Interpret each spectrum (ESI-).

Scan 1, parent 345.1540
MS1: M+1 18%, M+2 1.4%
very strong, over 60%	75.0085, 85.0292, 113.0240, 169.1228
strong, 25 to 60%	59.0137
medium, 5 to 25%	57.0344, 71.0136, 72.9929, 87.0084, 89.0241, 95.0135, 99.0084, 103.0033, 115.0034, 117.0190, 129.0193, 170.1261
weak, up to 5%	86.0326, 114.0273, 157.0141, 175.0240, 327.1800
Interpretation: Likely formula C16H26O8 ([M-H]-, ion C16H25O8-). Retention time: 457 s. CE 35.
Fragment ions: 175.0240 C6H7O6- (loss of C10H18O2) | 169.1228 C10H17O2- (loss of C6H8O6) | 129.0193 C5H5O4- | 117.0190 C4H5O4- | 115.0034 C4H3O4- | 113.0240 C5H5O3- | 103.0033 C3H3O4- | 99.0084 C4H3O3- | 95.0135 C5H3O2- | 89.0241 C3H5O3- | 87.0084 C3H3O3- | 85.0292 C4H5O2- | 75.0085 C2H3O3- | 72.9929 C2HO3- | 71.0136 C3H3O2- | 59.0137 C2H3O2- | 57.0344 C3H5O-

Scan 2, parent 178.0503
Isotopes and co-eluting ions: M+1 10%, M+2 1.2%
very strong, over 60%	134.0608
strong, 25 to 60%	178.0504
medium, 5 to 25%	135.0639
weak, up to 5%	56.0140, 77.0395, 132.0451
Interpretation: The ion is C9H8NO3-. Retention time: 457 s. CE 35.
Fragment ions: 178.0504 C9H8NO3- (precursor) | 134.0608 C8H8NO- (loss of CO2) | 56.0140 C2H2NO- (loss of C7H6O2)

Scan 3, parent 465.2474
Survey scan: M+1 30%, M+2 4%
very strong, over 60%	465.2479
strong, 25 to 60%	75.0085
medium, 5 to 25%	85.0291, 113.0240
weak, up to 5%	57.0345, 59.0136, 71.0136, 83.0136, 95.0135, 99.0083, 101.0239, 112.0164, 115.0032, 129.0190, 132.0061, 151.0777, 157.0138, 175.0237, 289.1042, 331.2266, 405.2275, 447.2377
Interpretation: Neutral formula C25H38O8 ([M-H]-); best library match Androsterone glucuronide, SMILES CC12CCC3C(CCC4CC(OC5OC(C(=O)O)C(O)C(O)C5O)CCC43C)C1CCC2=O. Regioisomers cannot be ruled out by MS2. Belongs to Lipids and lipid-like molecules / Steroids and steroid derivatives. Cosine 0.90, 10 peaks. Retention time: 457 s. CE 35.
Fragment ions: 465.2479 C25H37O8- (precursor) | 447.2377 C25H35O7- (loss of H2O) | 405.2275 C23H33O6- (loss of C2H4O2) | 175.0237 C6H7O6- | 157.0138 C6H5O5- | 113.0240 C5H5O3- | 95.0135 C5H3O2- | 85.0291 C4H5O2- | 75.0085 C2H3O3- | 71.0136 C3H3O2- | 59.0136 C2H3O2-

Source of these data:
Instrument: Thermo Orbitrap Exploris 480
This injection: run type: pooled QC; chromatography: Reversed phase; ACQUITY UPLC HSS C18 (100 x 2.1mm,1.8um); material: Urine; sample source: Solvent Mixture
Project: Urine Metabolite Profiling in Indian Male Population at High Altitude using Liquid Chromatography – Mass Spectrometry: A Longitudinal Pilot Study
